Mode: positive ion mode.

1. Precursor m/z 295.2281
79.055:90 = C6H7+
81.036:26 = C5H5O+
81.072:100 = C6H9+
83.051:64 = C5H7O+
91.055:60 = C7H7+
93.071:86 = C7H9+
94.074:11
95.052:56 = C6H7O+
95.087:59 = C7H11+
97.066:29 = C6H9O+ (loss of C12H22O2)
105.046:26
105.072:38 = C8H9+ (loss of C10H22O3)
106.079:10
107.050:10 = C7H7O+ (loss of C11H24O2)
107.087:17 = C8H11+ (loss of C10H20O3)
108.090:12
109.103:11 = C8H13+ (loss of C10H18O3)
119.089:15
133.106:14
145.107:10
147.118:14 = C11H15+ (loss of C7H16O3)
151.115:36 = C10H15O+ (loss of C8H16O2)
153.125:11
163.113:24 = C11H15O+ (loss of C7H16O2)
179.144:28 = C12H19O+ (loss of C6H12O2)
277.220:66 = C18H29O2+ (loss of H2O)
278.223:16
295.231:10 = precursor
Annotation: Tentative composition C18H31O3+. (p = 0.80). Retention 3.6 min.

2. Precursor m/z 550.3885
86.098:75 = C5H12N+
87.101:6
98.986:6 = H4O4P+
104.109:52 = C5H14NO+
116.998:4
125.002:64 = C2H6O4P+
143.011:3
184.075:100
185.077:5
258.112:3
532.376:2
550.389:10 = precursor
Annotation: lysophosphatidylcholine; LPC 20:1; C28H56NO7P; [M+H]+. Double-bond position and branching are not determined. Retention 3.7 min.

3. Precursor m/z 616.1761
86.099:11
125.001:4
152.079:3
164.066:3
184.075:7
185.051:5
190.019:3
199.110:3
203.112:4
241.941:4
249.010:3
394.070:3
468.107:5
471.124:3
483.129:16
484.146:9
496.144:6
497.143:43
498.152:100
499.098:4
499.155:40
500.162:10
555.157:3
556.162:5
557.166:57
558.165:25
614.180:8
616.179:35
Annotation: No confident match or formula. Retention 3.7 min.

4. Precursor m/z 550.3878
84.083:2
86.098:65 = C5H12N+
87.100:10
97.008:3
98.984:4 = H4O4P+
104.109:28 = C5H14NO+
105.045:2
105.112:4
121.105:2
125.002:38 = C2H6O4P+
132.084:3
159.077:3
173.067:3
181.032:3
184.076:100
185.079:7
186.931:3
191.158:3
200.987:3
236.940:2
244.043:2
251.018:4
272.975:4
341.667:3
377.888:2
385.145:2
532.373:4
550.383:14
Annotation: Lipid: LPC 20:1 (C28H56NO7P, [M+H]+). Retention 3.8 min.

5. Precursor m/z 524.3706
85.103:2 = C6H13+
86.098:56 = C5H12N+
87.101:2
88.041:6 = C3H6NO2+
95.086:5 = C7H11+
98.986:17 = H4O4P+
104.108:34 = C5H14NO+
105.113:2
125.001:56 = C2H6O4P+
143.011:3 = C2H8O5P+
184.075:100 = C5H15NO4P+
185.078:5
258.111:3 = C8H21NO6P+
341.306:8 = C21H41O3+ (loss of C5H14NO4P)
506.358:2
522.357:2
524.370:11 = precursor
Annotation: C26H54NO7P, seen as [M+H]+: LPC 18:0. Branching and the place of the chain on the backbone are not determined. (lysophosphatidylcholine). Retention 3.8 min.

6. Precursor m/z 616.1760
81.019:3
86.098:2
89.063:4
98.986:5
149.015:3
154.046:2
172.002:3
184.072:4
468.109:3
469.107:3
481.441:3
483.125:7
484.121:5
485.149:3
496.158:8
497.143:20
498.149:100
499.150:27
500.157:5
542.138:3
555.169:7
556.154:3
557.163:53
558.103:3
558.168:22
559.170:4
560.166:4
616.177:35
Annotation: Unassigned. Retention 3.8 min.

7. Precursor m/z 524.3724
86.098:61 = C5H12N+
88.040:8 = C3H6NO2+
95.085:4 = C7H11+
98.986:17 = H4O4P+
104.108:38 = C5H14NO+
105.113:4
116.996:4
125.001:53 = C2H6O4P+
143.012:4
155.010:2
184.075:100
185.080:9
258.112:3
341.307:16 = C21H41O3+ (loss of C5H14NO4P)
342.311:4
524.372:16 = precursor
Annotation: [M+H]+ of LPC 18:0, C26H54NO7P (rule-based lipid annotation). Branching and the place of the chain on the backbone are not determined. Retention 3.8 min.

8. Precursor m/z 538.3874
81.070:3
85.105:2
86.098:70 = C5H12N+
87.102:4
98.984:9 = H4O4P+
104.109:39 = C5H14NO+
125.001:61 = C2H6O4P+
143.013:5
184.075:100 = C5H15NO4P+
185.079:5
355.319:3
520.373:4
538.389:23 = precursor
Annotation: Lipid: LPC 19:0 (C27H56NO7P, [M+H]+). Branching and the place of the chain on the backbone are not determined. Retention 3.8 min.

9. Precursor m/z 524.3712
81.071:5 = C6H9+
86.060:4 = C4H8NO+
86.098:58 = C5H12N+
88.041:11 = C3H6NO2+
97.102:3
98.985:17 = H4O4P+
104.108:30 = C5H14NO+
116.996:2
125.001:48 = C2H6O4P+
143.010:4
166.064:3
184.075:100 = C5H15NO4P+
185.078:6
186.080:2
341.307:18 = C21H41O3+ (loss of C5H14NO4P)
522.354:3
524.369:8
Annotation: Lipid: LPC 18:0 (C26H54NO7P, [M+H]+). The spectrum gives chain length, not branching or attachment site. Retention 3.8 min.

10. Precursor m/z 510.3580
79.055:28 = C6H7+
81.074:27
85.105:15
86.096:16 = C5H12N+
95.089:52
96.090:15
98.106:16
98.985:82 = H4O4P+
101.084:15
104.109:14 = C5H14NO+
116.998:26
123.121:18
155.014:27
173.026:25
179.089:16
184.076:27
189.008:15
198.797:15
204.998:14
213.025:15
257.059:19
265.254:20 = C18H33O+
338.351:44
339.292:100 = C21H39O3+ (loss of C4H14NO4P)
340.299:33
369.336:84 = C23H45O3+ (loss of C2H8NO4P)
370.344:28
429.318:31 = C24H46O4P+ (loss of CH7NO3)
Annotation: Tentative composition C25H53NO7P+. Class: Glycerophospholipids. (p = 0.54). Retention 3.9 min.

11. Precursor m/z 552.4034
85.104:4
86.098:72 = C5H12N+
87.101:4
95.088:3
98.985:12 = H4O4P+
104.109:62 = C5H14NO+
105.113:4
116.998:2
125.001:68 = C2H6O4P+
126.004:4
143.013:6
184.074:100 = C5H15NO4P+
185.080:7
258.112:3
367.323:3
534.394:7 = C28H57NO6P+ (loss of H2O)
552.405:14 = precursor
Annotation: Fragments are those of a lysophosphatidylcholine. Mass fits LPC 20:0, C28H58NO7P, as [M+H]+. Branching and the place of the chain on the backbone are not determined. Retention 3.9 min.

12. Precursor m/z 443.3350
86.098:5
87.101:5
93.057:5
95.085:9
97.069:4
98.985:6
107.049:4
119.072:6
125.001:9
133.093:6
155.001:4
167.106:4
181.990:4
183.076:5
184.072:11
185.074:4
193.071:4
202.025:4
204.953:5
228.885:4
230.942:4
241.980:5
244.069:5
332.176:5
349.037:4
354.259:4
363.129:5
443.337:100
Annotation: Unassigned. Retention 3.9 min.

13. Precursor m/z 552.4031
85.878:4
86.098:45 = C5H12N+
87.080:3
88.032:3
98.985:8 = H4O4P+
104.109:41 = C5H14NO+
105.107:6
115.965:5
125.002:50 = C2H6O4P+
128.984:3
143.015:5
147.119:4
158.109:4
165.165:4
184.035:5
184.075:100 = C5H15NO4P+
185.079:16
189.008:3
193.997:4
228.944:3
231.101:3
321.166:5
360.922:4
367.326:4
442.878:3
462.291:3
475.316:5
552.401:18 = precursor
Annotation: Level 3: LPC 20:0 | C28H58NO7P | [M+H]+. The spectrum gives chain length, not branching or attachment site. Retention 4.0 min.

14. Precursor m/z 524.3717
81.071:7 = C6H9+
83.089:9
85.032:5
85.104:7 = C6H13+
86.062:58 = C4H8NO+
86.098:94 = C5H12N+
88.042:21
95.048:6 = C6H7O+
98.985:48 = H4O4P+
104.108:64 = C5H14NO+
109.067:6 = C7H9O+
111.119:6 = C8H15+
125.002:81 = C2H6O4P+
143.016:6
183.037:6
184.076:100
185.011:7
185.081:9
205.994:6
222.955:5
271.014:5
271.962:6
341.305:18 = C21H41O3+ (loss of C5H14NO4P)
354.309:11
505.375:6
506.364:6 = C26H53NO6P+ (loss of H2O)
522.604:6
524.365:8
Annotation: lysophosphatidylcholine; LPC 18:0; C26H54NO7P; [M+H]+. The spectrum gives chain length, not branching or attachment site. Retention 4.1 min.

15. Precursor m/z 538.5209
79.055:6 = C6H7+
81.071:3
82.067:27 = C5H8N+
83.088:3
93.072:7 = C7H9+
95.074:3
95.087:6 = C7H11+
96.081:8 = C6H10N+
108.083:3
110.098:2
121.103:2
252.270:7 = C17H34N+
256.261:3
264.270:100 = C18H34N+
265.273:15
266.277:4
282.280:11 = C18H36NO+
283.289:3
520.505:5
Annotation: [M+H]+ of Cer 18:1;O2/16:0, C34H67NO3 (rule-based lipid annotation). Double-bond positions are not determined. Retention 5.3 min.

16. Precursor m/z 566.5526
82.068:25
83.086:2
93.071:3
95.075:6
96.082:11 = C6H10N+
97.083:2
100.079:2
115.960:3
134.038:2
137.139:2
166.160:2
210.121:2
234.988:2
241.973:2
252.273:7 = C17H34N+
264.270:100 = C18H34N+
265.274:17
282.281:23 = C18H36NO+
283.282:7
284.299:2
310.254:2
310.308:11
548.542:20 = C36H70NO2+ (loss of H2O)
549.559:2
563.380:3
Annotation: Head-group and chain ions give ceramide: Cer 18:1;O2/18:0, C36H71NO3, [M+H]+. Double-bond positions are not determined. Retention 5.6 min.

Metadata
Species: Mus musculus
Mass spectrometer: maXis
Preparation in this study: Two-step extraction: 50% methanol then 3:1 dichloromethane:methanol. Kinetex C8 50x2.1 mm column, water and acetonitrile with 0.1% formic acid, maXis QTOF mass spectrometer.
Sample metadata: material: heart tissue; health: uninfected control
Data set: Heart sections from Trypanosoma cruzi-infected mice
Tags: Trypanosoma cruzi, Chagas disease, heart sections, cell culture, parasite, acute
